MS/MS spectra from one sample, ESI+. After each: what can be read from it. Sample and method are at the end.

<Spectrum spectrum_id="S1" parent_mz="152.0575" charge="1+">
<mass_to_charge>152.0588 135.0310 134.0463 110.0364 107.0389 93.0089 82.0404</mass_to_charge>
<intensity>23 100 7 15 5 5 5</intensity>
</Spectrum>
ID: The ion is C5H6N5O+. Eluted at 22 s.
Peak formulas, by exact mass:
- 82.0404 C3H4N3+ loss of C2H2N2O
- 93.0089 C4HN2O+ loss of CH5N3
- 134.0463 C5H4N5+ loss of H2O
- 135.0310 C5H3N4O+ loss of NH3

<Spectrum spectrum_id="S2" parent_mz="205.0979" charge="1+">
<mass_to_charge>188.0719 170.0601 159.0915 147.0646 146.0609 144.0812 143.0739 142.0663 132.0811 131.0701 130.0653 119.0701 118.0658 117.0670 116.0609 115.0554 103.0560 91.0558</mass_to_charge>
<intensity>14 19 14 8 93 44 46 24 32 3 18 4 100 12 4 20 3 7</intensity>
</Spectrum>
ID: C11H12N2O2, seen as [M+H]+. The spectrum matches Tryptophan, NC(Cc1c[nH]c2ccccc12)C(=O)O (MSI level 2). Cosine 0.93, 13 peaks. Eluted at 58 s.
Peak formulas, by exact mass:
- 118.0658 C8H8N+ (*c1c[nH]c2ccccc12)
- 130.0653 C9H8N+ indolylmethyl (quinolinium)
- 132.0811 C9H10N+ (*Cc1c[nH]c2ccccc12)
- 144.0812 C10H10N+ loss of CH3NO2
- 146.0609 C9H8NO+ loss of C2H5NO
- 159.0915 C10H11N2+ tryptophan immonium
- 170.0601 C11H8NO+ loss of H2O + NH3

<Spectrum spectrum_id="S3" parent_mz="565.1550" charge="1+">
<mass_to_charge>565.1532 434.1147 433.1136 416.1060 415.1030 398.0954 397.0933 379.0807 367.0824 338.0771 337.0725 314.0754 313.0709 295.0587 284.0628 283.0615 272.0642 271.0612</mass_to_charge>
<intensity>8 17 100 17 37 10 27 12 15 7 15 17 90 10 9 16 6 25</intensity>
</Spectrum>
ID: The ion is C26H29O14+. Likely class: Flavonoids. Eluted at 220 s.
Peak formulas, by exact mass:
- 271.0612 C15H11O5+
- 283.0615 C16H11O5+
- 295.0587 C17H11O5+
- 313.0709 C17H13O6+
- 337.0725 C19H13O6+
- 367.0824 C20H15O7+ loss of C6H14O7
- 397.0933 C21H17O8+ loss of C5H12O6
- 415.1030 C21H19O9+ loss of C5H10O5
- 433.1136 C21H21O10+ loss of C5H8O4
- 565.1532 C26H29O14+ precursor

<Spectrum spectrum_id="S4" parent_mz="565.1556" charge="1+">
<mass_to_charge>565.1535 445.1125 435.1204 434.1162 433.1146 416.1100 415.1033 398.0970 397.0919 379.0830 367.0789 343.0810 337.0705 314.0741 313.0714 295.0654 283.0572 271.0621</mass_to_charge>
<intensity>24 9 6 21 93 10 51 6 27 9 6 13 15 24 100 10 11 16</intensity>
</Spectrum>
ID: The ion is C26H29O14+. Eluted at 222 s.
Peak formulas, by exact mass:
- 295.0654 C10H15O10+
- 313.0714 C17H13O6+
- 337.0705 C19H13O6+
- 343.0810 C18H15O7+
- 367.0789 C20H15O7+ loss of C6H14O7
- 397.0919 C21H17O8+ loss of C5H12O6
- 415.1033 C21H19O9+ loss of C5H10O5
- 433.1146 C21H21O10+ loss of C5H8O4
- 445.1125 C22H21O10+ loss of C4H8O4
- 565.1535 C26H29O14+ precursor

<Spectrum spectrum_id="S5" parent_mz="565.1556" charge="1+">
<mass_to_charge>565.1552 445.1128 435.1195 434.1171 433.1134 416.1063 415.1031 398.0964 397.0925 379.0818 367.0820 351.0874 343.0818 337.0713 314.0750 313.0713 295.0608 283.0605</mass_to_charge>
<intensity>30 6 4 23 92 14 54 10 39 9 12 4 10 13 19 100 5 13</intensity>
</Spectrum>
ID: The ion is C26H29O14+. Eluted at 223 s.
Peak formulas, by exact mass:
- 283.0605 C16H11O5+
- 295.0608 C17H11O5+
- 313.0713 C17H13O6+
- 337.0713 C19H13O6+
- 343.0818 C18H15O7+
- 367.0820 C20H15O7+ loss of C6H14O7
- 397.0925 C21H17O8+ loss of C5H12O6
- 415.1031 C21H19O9+ loss of C5H10O5
- 433.1134 C21H21O10+ loss of C5H8O4
- 445.1128 C22H21O10+ loss of C4H8O4
- 565.1552 C26H29O14+ precursor

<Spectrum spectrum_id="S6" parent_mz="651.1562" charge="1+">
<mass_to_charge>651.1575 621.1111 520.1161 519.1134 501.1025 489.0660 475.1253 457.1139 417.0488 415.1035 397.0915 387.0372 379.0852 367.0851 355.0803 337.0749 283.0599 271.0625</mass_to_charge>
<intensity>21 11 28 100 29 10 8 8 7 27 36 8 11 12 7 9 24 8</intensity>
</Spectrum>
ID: Ion C29H31O17+, likely [M+H]+ of C29H30O17; structure open. Eluted at 225 s.
Peak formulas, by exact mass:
- 283.0599 C16H11O5+
- 337.0749 C12H17O11+
- 355.0803 C19H15O7+
- 367.0851 C13H19O12+
- 379.0852 C14H19O12+
- 397.0915 C21H17O8+
- 415.1035 C21H19O9+
- 417.0488 C12H17O16+
- 457.1139 C23H21O10+ loss of C6H10O7
- 475.1253 C23H23O11+ loss of C6H8O6
- 489.0660 C22H17O13+ loss of C7H14O4
- 501.1025 C24H21O12+ loss of C5H10O5
- 519.1134 C24H23O13+ loss of C5H8O4
- 621.1111 C27H25O17+ loss of C2H6
- 651.1575 C29H31O17+ precursor

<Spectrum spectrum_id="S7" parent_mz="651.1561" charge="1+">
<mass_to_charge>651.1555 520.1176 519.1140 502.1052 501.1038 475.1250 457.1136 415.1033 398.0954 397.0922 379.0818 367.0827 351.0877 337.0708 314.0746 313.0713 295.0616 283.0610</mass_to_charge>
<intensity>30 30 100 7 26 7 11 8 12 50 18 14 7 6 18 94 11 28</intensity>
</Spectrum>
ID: The ion is C29H31O17+. Eluted at 233 s.
Peak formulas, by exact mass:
- 283.0610 C16H11O5+
- 295.0616 C17H11O5+
- 313.0713 C17H13O6+
- 337.0708 C19H13O6+
- 351.0877 C20H15O6+
- 367.0827 C20H15O7+
- 379.0818 C21H15O7+
- 397.0922 C21H17O8+
- 415.1033 C21H19O9+
- 457.1136 C23H21O10+ loss of C6H10O7
- 475.1250 C23H23O11+ loss of C6H8O6
- 501.1038 C24H21O12+ loss of C5H10O5
- 519.1140 C24H23O13+ loss of C5H8O4
- 651.1555 C29H31O17+ precursor

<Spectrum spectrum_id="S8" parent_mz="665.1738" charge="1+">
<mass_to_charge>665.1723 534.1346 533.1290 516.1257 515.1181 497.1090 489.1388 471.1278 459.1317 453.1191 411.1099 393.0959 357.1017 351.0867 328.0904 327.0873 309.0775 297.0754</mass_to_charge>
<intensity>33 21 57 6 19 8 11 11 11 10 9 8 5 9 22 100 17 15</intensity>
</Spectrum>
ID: Ion C30H33O17+, likely [M+H]+ of C30H32O17; structure open. Eluted at 257 s.
Peak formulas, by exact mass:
- 297.0754 C17H13O5+
- 327.0873 C18H15O6+
- 351.0867 C20H15O6+
- 357.1017 C12H21O12+
- 393.0959 C22H17O7+
- 453.1191 C24H21O9+
- 471.1278 C24H23O10+ loss of C6H10O7
- 489.1388 C24H25O11+ loss of C6H8O6
- 497.1090 C25H21O11+ loss of C5H12O6
- 515.1181 C25H23O12+ loss of C5H10O5
- 533.1290 C25H25O13+ loss of C5H8O4
- 665.1723 C30H33O17+ precursor

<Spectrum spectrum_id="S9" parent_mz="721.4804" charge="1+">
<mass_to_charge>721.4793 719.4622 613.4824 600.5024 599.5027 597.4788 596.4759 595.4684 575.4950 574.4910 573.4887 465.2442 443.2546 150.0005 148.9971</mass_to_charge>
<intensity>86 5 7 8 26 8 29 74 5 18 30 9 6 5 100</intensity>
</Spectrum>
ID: Ion C39H71NaO8P+, likely [M+Na]+ of C39H71O8P; structure open. Eluted at 639 s.
Structure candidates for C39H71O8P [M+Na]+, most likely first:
- CCC=CCC=CCC=CCCCCCCCC(=O)OC(COC(=O)CCCCCCCCCCCCCCC)COP(=O)(O)OCC, p=0.30
- CCC=CCC=CCC=CCCCCCCCC(=O)OCC(COP(=O)(O)OCC)OC(=O)CCCCCCCCCCCCCCC (in silico), p=0.06
- CCCCC=CCCCCCCCC(=O)OCC(COP(=O)(O)OCC)OC(=O)CCCCCCCCCC=CCC=CCCCCC, p=0.05
- something else, p=0.59
Peak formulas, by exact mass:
- 148.9971 C2H7NaO4P+
- 573.4887 C37H65O4+ loss of C2H6NaO4P
- 599.5027 C37H68NaO4+ loss of C2H3O4P
- 721.4793 C39H71NaO8P+ precursor

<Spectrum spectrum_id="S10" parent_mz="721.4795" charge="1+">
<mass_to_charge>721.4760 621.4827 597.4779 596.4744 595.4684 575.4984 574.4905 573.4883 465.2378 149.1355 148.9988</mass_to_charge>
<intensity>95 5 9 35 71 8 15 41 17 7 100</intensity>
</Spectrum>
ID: Ion C39H71NaO8P+, likely [M+Na]+ of C39H71O8P; structure open. Eluted at 656 s.
Structure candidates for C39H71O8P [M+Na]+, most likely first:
- CCC=CCC=CCC=CCCCCCCCC(=O)OC(COC(=O)CCCCCCCCCCCCCCC)COP(=O)(O)OCC, p=0.30
- CCC=CCC=CCC=CCCCCCCCC(=O)OCC(COP(=O)(O)OCC)OC(=O)CCCCCCCCCCCCCCC (in silico), p=0.06
- CCCCC=CCCCCCCCC(=O)OCC(COP(=O)(O)OCC)OC(=O)CCCCCCCCCC=CCC=CCCCCC, p=0.05
- something else, p=0.59
Peak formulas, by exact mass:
- 465.2378 C23H39NaO6P+
- 721.4760 C39H71NaO8P+ precursor

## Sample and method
Source given for the study: food metagenome
Acquired on: maXis
Extract: ethanol
Method: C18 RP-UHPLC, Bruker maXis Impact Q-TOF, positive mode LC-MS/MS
Material: food and beverage
Study: Global Foodomics dataset 3500
Repository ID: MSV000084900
